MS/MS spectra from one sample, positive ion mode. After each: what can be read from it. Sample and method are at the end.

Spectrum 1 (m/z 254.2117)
155.1068: 100.0 (C9H15O2+)
127.1118: 86.9 (C8H15O+)
254.2119: 48.5 (C15H28NO2+ (precursor))
100.1122: 48.0 (C6H14N+)
83.0494: 15.1 (C5H7O+)
156.1021: 12.6 (C8H14NO2+)
198.1121: 8.8
195.1381: 8.3 (C12H19O2+)
109.1015: 6.2 (C8H13+)
83.0857: 5.6 (C6H11+)
Call: The ion is C15H28NO2+. tR 568 s.

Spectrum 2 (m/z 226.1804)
226.1805: 100.0 (C13H24NO2+ (precursor))
198.1854: 44.9 (C12H24NO+)
144.1021: 37.1 (C7H14NO2+)
116.1071: 35.5 (C6H14NO+)
127.0755: 25.3 (C7H11O2+)
83.0858: 17.8 (C6H11+)
162.0076: 10.1
170.1178: 9.8 (C9H16NO2+)
128.1071: 7.5 (C7H14NO+)
126.0915: 7.0 (C7H12NO+)
Call: Ion C13H24NO2+, likely [M+H]+ of C13H23NO2; structure open. tR 565 s.

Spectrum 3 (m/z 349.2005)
349.1996: 100.0 (C20H29O5+ (precursor))
331.1902: 15.6 (C20H27O4+)
285.1850: 11.7 (C19H25O2+)
313.1807: 10.5 (C20H25O3+)
107.0856: 8.5 (C8H11+)
145.1014: 7.1 (C11H13+)
81.0702: 7.0 (C6H9+)
303.1955: 7.0 (C19H27O3+)
119.0854: 6.1 (C9H11+)
331.1550: 6.1
Call: The ion is C20H29O5+. tR 568 s.

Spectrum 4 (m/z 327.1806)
209.1539: 100.0 (C13H21O2+)
195.1018: 40.3 (C11H15O3+)
213.1122: 12.9 (C11H17O4+)
225.1124: 12.1 (C12H17O4+)
Call: Ion formula probably C17H27O6+. tR 549 s.

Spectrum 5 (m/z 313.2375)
113.0962: 100.0 (C7H13O+)
85.1013: 68.0 (C6H13+)
121.1013: 51.7 (C9H13+)
95.0856: 50.0 (C7H11+)
277.2166: 42.7 (C18H29O2+)
295.2276: 41.4 (C18H31O3+)
165.1275: 29.0 (C11H17O+)
81.0701: 28.0 (C6H9+)
93.0700: 26.8 (C7H9+)
107.0856: 24.6 (C8H11+)
Call: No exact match. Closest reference: FA 18:2;O3 ([M+H-H2O]+ 311.2217), shifted by +2.0157 (+H2). That gives C18H33O4+. Treat the relationship as a lead only. tR 573 s.

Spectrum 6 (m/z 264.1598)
182.0813: 100.0 (C9H12NO3+)
264.1604: 72.0 (C15H22NO3+ (precursor))
154.0863: 58.6 (C8H12NO2+)
83.0857: 37.6 (C6H11+)
155.0703: 24.9 (C8H11O3+)
109.0649: 23.0 (C7H9O+)
111.0805: 17.0 (C7H11O+)
81.0701: 6.8 (C6H9+)
137.0603: 6.7 (C8H9O2+)
139.0760: 5.7 (C8H11O2+)
Call: The ion is C15H22NO3+. tR 564 s.

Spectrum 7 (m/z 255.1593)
195.1381: 100.0 (C12H19O2+)
255.1580: 44.4 (C14H23O4+ (precursor))
109.1013: 19.3 (C8H13+)
139.0753: 13.1 (C8H11O2+)
149.1326: 12.6 (C11H17+)
151.1482: 11.5 (C11H19+)
167.1432: 9.3 (C11H19O+)
137.0961: 7.0 (C9H13O+)
95.0855: 5.7 (C7H11+)
125.0962: 4.9 (C8H13O+)
Call: The ion is C14H23O4+. tR 574 s.

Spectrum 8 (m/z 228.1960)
95.0856: 100.0 (C7H11+)
175.1484: 65.2 (C13H19+)
109.1014: 61.1 (C8H13+)
81.0701: 37.9 (C6H9+)
83.0857: 36.2 (C6H11+)
193.1589: 27.1 (C13H21O+)
97.1013: 24.8 (C7H13+)
133.1013: 22.4 (C10H13+)
119.0857: 17.2 (C9H11+)
228.1967: 12.4 (C13H26NO2+ (precursor))
Call: The ion is C13H26NO2+. Class: Fatty Acyls. tR 560 s.

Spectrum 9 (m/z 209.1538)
209.1541: 100.0 (C13H21O2+ (precursor))
151.1120: 37.3 (C10H15O+)
84.9599: 27.8
191.1433: 21.9 (C13H19O+)
133.1015: 15.1 (C10H13+)
107.0856: 14.9 (C8H11+)
109.0649: 14.8 (C7H9O+)
121.1013: 13.5 (C9H13+)
173.1326: 13.2 (C13H17+)
149.1325: 12.7 (C11H17+)
Call: The ion is C13H21O2+. tR 552 s.

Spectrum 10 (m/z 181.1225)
181.1224: 100.0 (C11H17O2+ (precursor))
135.1169: 24.9 (C10H15+)
163.1119: 19.3 (C11H15O+)
107.0856: 12.5 (C8H11+)
121.1013: 9.4 (C9H13+)
95.0856: 6.3 (C7H11+)
145.1013: 5.7 (C11H13+)
93.0700: 5.2 (C7H9+)
139.0755: 4.4 (C8H11O2+)
81.0700: 3.0 (C6H9+)
Call: Dihydroactinidiolide, C11H16O2, [M+H]+, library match (level 2). SMILES CC1(C)CCCC2(C)OC(=O)C=C12. Compound class: Benzofurans. tR 548 s.

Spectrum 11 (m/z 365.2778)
365.2779: 100.0 (C19H38N2NaO3+ (precursor))
307.2723: 69.2 (C17H36N2NaO+)
126.0527: 54.0 (C4H9NNaO2+)
262.2145: 51.6 (C15H29NNaO+)
240.2324: 34.6 (C15H30NO+)
Call: Lauramidopropyl betaine, CCCCCCCCCCCC(=O)NCCC[N+](C)(C)CC(=O)[O-] or a close isomer (C19H38N2O3, [M+Na]+). Class: Carboxylic acids and derivatives. tR 562 s.
Candidates for C19H38N2O3 [M+Na]+, with the chance of each: 0.94 Lauramidopropyl betaine, CCCCCCCCCCCC(=O)NCCC[N+](C)(C)CC(=O)[O-] | 0.06 not listed

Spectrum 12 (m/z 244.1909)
212.1648: 100.0 (C12H22NO2+)
149.1326: 32.7 (C11H17+)
209.1540: 28.5 (C13H21O2+)
166.1593: 18.1 (C11H20N+)
167.1433: 14.2 (C11H19O+)
83.0857: 13.0 (C6H11+)
227.1642: 12.5 (C13H23O3+)
191.1433: 11.5 (C13H19O+)
81.0701: 10.7 (C6H9+)
107.0857: 10.7 (C8H11+)
Call: The ion is C13H26NO3+. Class: Fatty Acyls. tR 561 s.

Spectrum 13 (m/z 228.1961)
95.0856: 100.0 (C7H11+)
175.1483: 64.8 (C13H19+)
109.1013: 60.4 (C8H13+)
81.0701: 39.8 (C6H9+)
83.0857: 35.2 (C6H11+)
193.1588: 27.9 (C13H21O+)
97.1012: 25.7 (C7H13+)
133.1013: 21.3 (C10H13+)
119.0856: 16.6 (C9H11+)
93.0700: 12.8 (C7H9+)
Call: The ion is C13H26NO2+. Class: Fatty Acyls. tR 548 s.

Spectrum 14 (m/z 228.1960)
228.1963: 100.0 (C13H26NO2+ (precursor))
95.0856: 61.0 (C7H11+)
81.0701: 38.0 (C6H9+)
196.1697: 25.2 (C12H22NO+)
161.1327: 22.1 (C12H17+)
83.0857: 20.2 (C6H11+)
109.1012: 18.2 (C8H13+)
133.1014: 18.1 (C10H13+)
119.0857: 15.7 (C9H11+)
211.1692: 15.7 (C13H23O2+)
Call: The ion is C13H26NO2+. tR 573 s.

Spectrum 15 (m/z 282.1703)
182.0814: 100.0 (C9H12NO3+)
264.1598: 76.3 (C15H22NO3+)
154.0864: 51.3 (C8H12NO2+)
155.0704: 28.0 (C8H11O3+)
83.0857: 22.3 (C6H11+)
109.0649: 14.5 (C7H9O+)
111.0806: 14.0 (C7H11O+)
282.1712: 6.3 (C15H24NO4+ (precursor))
81.0701: 5.4 (C6H9+)
139.0755: 5.4 (C8H11O2+)
Call: Ion C15H24NO4+, likely [M+H]+ of C15H23NO4; structure open. tR 564 s.

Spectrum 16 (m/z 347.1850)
347.1846: 100.0 (C20H27O5+ (precursor))
329.1746: 48.6 (C20H25O4+)
301.1801: 29.4 (C19H25O3+)
283.1701: 27.9 (C19H23O2+)
311.1646: 15.7 (C20H23O3+)
171.1174: 15.5 (C13H15+)
173.0963: 15.2 (C12H13O+)
255.1738: 14.5 (C18H23O+)
287.1646: 14.5 (C18H23O3+)
121.1014: 14.0 (C9H13+)
Call: The ion is C20H27O5+. tR 558 s.

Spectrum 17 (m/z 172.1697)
172.1698: 100.0 (C10H22NO+ (precursor))
116.1071: 19.8 (C6H14NO+)
130.1592: 19.7 (C8H20N+)
109.1014: 1.5 (C8H13+)
148.9774: 1.0
Call: Ion C10H22NO+, likely [M+H]+ of C10H21NO; structure open. Class: Carboxylic acids and derivatives. tR 569 s.
Candidates for C10H21NO [M+H]+, with the chance of each: 0.17 N,N-Dibutylacetamide, CCCCN(CCCC)C(C)=O | 0.83 not listed

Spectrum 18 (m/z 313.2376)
113.0963: 100.0 (C7H13O+)
85.1013: 88.0 (C6H13+)
295.2277: 62.9 (C18H31O3+)
121.1014: 53.2 (C9H13+)
95.0856: 37.6 (C7H11+)
277.2161: 33.9 (C18H29O2+)
91.0545: 33.0 (C7H7+)
81.0702: 23.9 (C6H9+)
165.1278: 23.7 (C11H17O+)
107.0856: 23.3 (C8H11+)
Call: The ion is C18H33O4+. tR 553 s.
Candidates for C18H32O4 [M+H]+, with the chance of each: 0.13 10,12-dioxooctadecanoic acid, CCCCCCC(=O)CC(=O)CCCCCCCCC(=O)O | 0.87 not listed

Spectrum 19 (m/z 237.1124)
115.0755: 100.0 (C6H11O2+)
105.0336: 61.5 (C7H5O+)
97.0649: 50.7 (C6H9O+)
163.0755: 32.0 (C10H11O2+)
149.0599: 11.1 (C9H9O2+)
75.0443: 8.7 (C3H7O2+)
87.0806: 5.4 (C5H11O+)
219.1382: 4.1
Call: The ion is C13H17O4+. Class: Benzene and substituted derivatives. tR 548 s.

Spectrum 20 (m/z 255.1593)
195.1381: 100.0 (C12H19O2+)
109.1013: 17.8 (C8H13+)
139.0755: 14.8 (C8H11O2+)
149.1326: 11.7 (C11H17+)
151.1482: 11.1 (C11H19+)
167.1431: 9.0 (C11H19O+)
255.1596: 7.7 (C14H23O4+ (precursor))
137.0963: 7.3 (C9H13O+)
95.0856: 6.7 (C7H11+)
125.0962: 5.2 (C8H13O+)
Call: The ion is C14H23O4+. tR 569 s.

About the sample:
Source given for the study: environmental samples
Instrument: Q Exactive
Run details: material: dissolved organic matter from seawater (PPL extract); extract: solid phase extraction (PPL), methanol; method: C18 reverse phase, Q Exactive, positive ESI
Dataset: Lab ETNP 2017 and 2018
Tags: DOM, marine metabolomes
